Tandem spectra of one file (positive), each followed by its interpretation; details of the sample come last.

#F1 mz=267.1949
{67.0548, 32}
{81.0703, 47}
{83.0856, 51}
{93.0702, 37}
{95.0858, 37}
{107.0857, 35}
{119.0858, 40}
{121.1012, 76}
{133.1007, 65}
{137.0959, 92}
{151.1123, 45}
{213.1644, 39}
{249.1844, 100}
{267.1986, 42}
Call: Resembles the [M+H-2H2O]+ spectrum of FA 18:2;O3 (m/z 293.2111); the precursor differs by -C2H2. 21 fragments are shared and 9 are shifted. That gives C16H27O3+. The link is tentative. RT = 268 s.
Assigned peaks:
  249.1844 C16H25O2+ (loss of H2O)
  213.1644 C16H21+ (loss of 3 H2O)
  151.1123 C10H15O+ (loss of C6H12O2)
  137.0959 C9H13O+ (loss of C7H14O2)
  133.1007 C10H13+ (loss of C6H14O3)
  121.1012 C9H13+ (loss of C7H14O3)
  119.0858 C9H11+ (loss of C7H16O3)
  107.0857 C8H11+ (loss of C8H16O3)
  95.0858 C7H11+ (loss of C9H16O3)
  93.0702 C7H9+ (loss of C9H18O3)
  83.0856 C6H11+ (loss of C10H16O3)
  81.0703 C6H9+ (loss of C10H18O3)
  67.0548 C5H7+

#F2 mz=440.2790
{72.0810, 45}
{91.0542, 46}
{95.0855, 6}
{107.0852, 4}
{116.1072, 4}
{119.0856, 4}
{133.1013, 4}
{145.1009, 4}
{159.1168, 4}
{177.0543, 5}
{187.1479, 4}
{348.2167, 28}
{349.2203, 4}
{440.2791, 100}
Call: The ion is C27H38NO4+. (p = 0.92). RT = 268 s.
Assigned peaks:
  440.2791 C27H38NO4+ precursor
  348.2167 C20H30NO4+ (loss of C7H8)
  187.1479 C14H19+
  177.0543 C10H9O3+
  159.1168 C12H15+
  145.1009 C11H13+
  133.1013 C10H13+
  119.0856 C9H11+
  116.1072 C6H14NO+
  107.0852 C8H11+
  95.0855 C7H11+
  91.0542 C7H7+
  72.0810 C4H10N+

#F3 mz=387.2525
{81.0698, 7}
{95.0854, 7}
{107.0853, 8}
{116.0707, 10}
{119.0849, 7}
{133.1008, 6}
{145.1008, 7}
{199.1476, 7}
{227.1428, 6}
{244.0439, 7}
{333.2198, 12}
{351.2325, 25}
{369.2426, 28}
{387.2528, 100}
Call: The ion is C24H35O4+. Class: Steroids and steroid derivatives. (p = 1.00). RT = 268 s.
Assigned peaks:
  387.2528 C24H35O4+ precursor
  369.2426 C24H33O3+ (loss of H2O)
  351.2325 C24H31O2+ (loss of 2 H2O)
  333.2198 C24H29O+ (loss of 3 H2O)
  227.1428 C16H19O+ (loss of C8H16O3)
  199.1476 C15H19+ (loss of C9H16O4)
  145.1008 C11H13+
  133.1008 C10H13+
  119.0849 C9H11+
  107.0853 C8H11+
  95.0854 C7H11+
  81.0698 C6H9+

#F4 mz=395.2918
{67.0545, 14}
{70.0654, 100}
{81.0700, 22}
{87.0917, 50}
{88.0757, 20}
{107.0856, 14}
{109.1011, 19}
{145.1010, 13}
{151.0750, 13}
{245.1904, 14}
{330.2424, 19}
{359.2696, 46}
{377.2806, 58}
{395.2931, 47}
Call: The ion is C22H39N2O4+. (p = 0.97). RT = 269 s.
Assigned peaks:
  395.2931 C22H39N2O4+ precursor
  377.2806 C22H37N2O3+ (loss of H2O)
  359.2696 C22H35N2O2+ (loss of 2 H2O)
  330.2424 C21H32NO2+ (loss of CH7NO2)
  245.1904 C17H25O+ (loss of C5H14N2O3)
  151.0750 C9H11O2+
  145.1010 C11H13+
  109.1011 C8H13+
  107.0856 C8H11+
  88.0757 C4H10NO+
  87.0917 C4H11N2+
  81.0700 C6H9+
  70.0654 C4H8N+
  67.0545 C5H7+

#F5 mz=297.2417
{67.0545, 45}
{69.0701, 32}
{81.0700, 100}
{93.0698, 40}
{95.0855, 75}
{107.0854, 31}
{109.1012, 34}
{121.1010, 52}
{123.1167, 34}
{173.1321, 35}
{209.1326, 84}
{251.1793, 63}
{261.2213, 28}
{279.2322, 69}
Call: The ion is C18H33O3+. (p = 0.99). RT = 270 s.
Assigned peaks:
  279.2322 C18H31O2+ (loss of H2O)
  261.2213 C18H29O+ (loss of 2 H2O)
  123.1167 C9H15+ (loss of C9H18O3)
  121.1010 C9H13+ (loss of C9H20O3)
  109.1012 C8H13+ (loss of C10H20O3)
  107.0854 C8H11+ (loss of C10H22O3)
  95.0855 C7H11+
  93.0698 C7H9+
  81.0700 C6H9+
  69.0701 C5H9+
  67.0545 C5H7+

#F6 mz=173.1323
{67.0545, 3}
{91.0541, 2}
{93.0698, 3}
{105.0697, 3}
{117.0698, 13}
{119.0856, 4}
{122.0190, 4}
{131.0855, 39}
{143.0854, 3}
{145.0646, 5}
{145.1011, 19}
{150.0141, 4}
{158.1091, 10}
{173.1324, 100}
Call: The ion is C13H17+. (p = 1.00). RT = 271 s.
Assigned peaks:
  173.1324 C13H17+ precursor
  158.1091 C12H14+•
  145.1011 C11H13+ (loss of C2H4)
  143.0854 C11H11+ (loss of C2H6)
  131.0855 C10H11+ (loss of C3H6)
  119.0856 C9H11+ (loss of C4H6)
  117.0698 C9H9+ (loss of C4H8)
  105.0697 C8H9+ (loss of C5H8)
  93.0698 C7H9+ (loss of C6H8)
  91.0541 C7H7+ (loss of C6H10)
  67.0545 C5H7+ (loss of C8H10)
Chance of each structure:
  4,6,7-trimethyl-1,2,3,4-tetrahydronaphthalen-1-ol, Cc1cc2c(cc1C)C(O)CCC2C as [M+H-H2O]+: 10%
  2,2,4,7-tetramethyl-1,3-dihydroinden-1-ol, Cc1ccc(C)c2c1CC(C)(C)C2O as [M+H-H2O]+: 4%
  1,1,6-Trimethyl-1,2-dihydronaphthalene, Cc1ccc2c(c1)C=CCC2(C)C as [M+H]+: 3%
  other: 83%

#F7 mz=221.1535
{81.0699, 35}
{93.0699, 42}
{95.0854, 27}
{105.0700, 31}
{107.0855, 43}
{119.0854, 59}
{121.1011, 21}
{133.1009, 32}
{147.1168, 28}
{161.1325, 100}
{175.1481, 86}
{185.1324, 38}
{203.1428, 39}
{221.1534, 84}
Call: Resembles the [M+H-H2O]+ spectrum of Walleminone (C=C1CC(O)C(O)C(C)C(=O)CC2C1CC2(C)C, m/z 235.1693); the precursor differs by -CH2. 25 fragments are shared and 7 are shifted. Ion formula C14H21O2+. The link is tentative. RT = 271 s.
Assigned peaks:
  221.1534 C14H21O2+ precursor
  203.1428 C14H19O+ (loss of H2O)
  185.1324 C14H17+ (loss of 2 H2O)
  175.1481 C13H19+ (loss of CH2O2)
  161.1325 C12H17+ (loss of C2H4O2)
  147.1168 C11H15+ (loss of C3H6O2)
  133.1009 C10H13+ (loss of C4H8O2)
  121.1011 C9H13+ (loss of C5H8O2)
  119.0854 C9H11+ (loss of C5H10O2)
  107.0855 C8H11+ (loss of C6H10O2)
  105.0700 C8H9+ (loss of C6H12O2)
  95.0854 C7H11+ (loss of C7H10O2)
  93.0699 C7H9+ (loss of C7H12O2)
  81.0699 C6H9+ (loss of C8H12O2)

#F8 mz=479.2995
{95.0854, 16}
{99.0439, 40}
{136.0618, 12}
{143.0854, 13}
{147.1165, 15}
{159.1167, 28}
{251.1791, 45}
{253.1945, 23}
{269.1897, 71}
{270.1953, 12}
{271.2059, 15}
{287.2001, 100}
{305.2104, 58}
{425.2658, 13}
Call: Ion C27H43O7+, likely [M+H]+ of C27H42O7; structure open. Class: Steroids and steroid derivatives. (p = 0.94). RT = 272 s.
Assigned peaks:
  305.2104 C19H29O3+ (loss of C8H14O4)
  287.2001 C19H27O2+ (loss of C8H16O5)
  271.2059 C19H27O+
  269.1897 C19H25O+
  253.1945 C19H25+
  251.1791 C19H23+
  159.1167 C12H15+
  147.1165 C11H15+
  143.0854 C11H11+
  99.0439 C5H7O2+
  95.0854 C7H11+

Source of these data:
Organism: Mus musculus
Mass spectrometer: Q Exactive
Study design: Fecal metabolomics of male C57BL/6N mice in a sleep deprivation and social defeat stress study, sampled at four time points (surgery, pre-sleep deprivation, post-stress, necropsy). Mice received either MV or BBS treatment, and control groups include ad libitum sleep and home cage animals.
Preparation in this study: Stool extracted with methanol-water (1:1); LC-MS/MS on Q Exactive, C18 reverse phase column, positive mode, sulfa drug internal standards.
Treatment: BBS (control)
Material: stool
Method: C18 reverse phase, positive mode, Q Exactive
Extract: methanol-water (1:1)
Time: surgery
Sleep: ad libitum
Latitude and longitude as deposited: 42.06 N, 87.67 W
Strain: C57BL/6N
Dataset: ONR Primary - Stool
Keywords: sleep, GNPS, ONR, Stool, Metabolomics
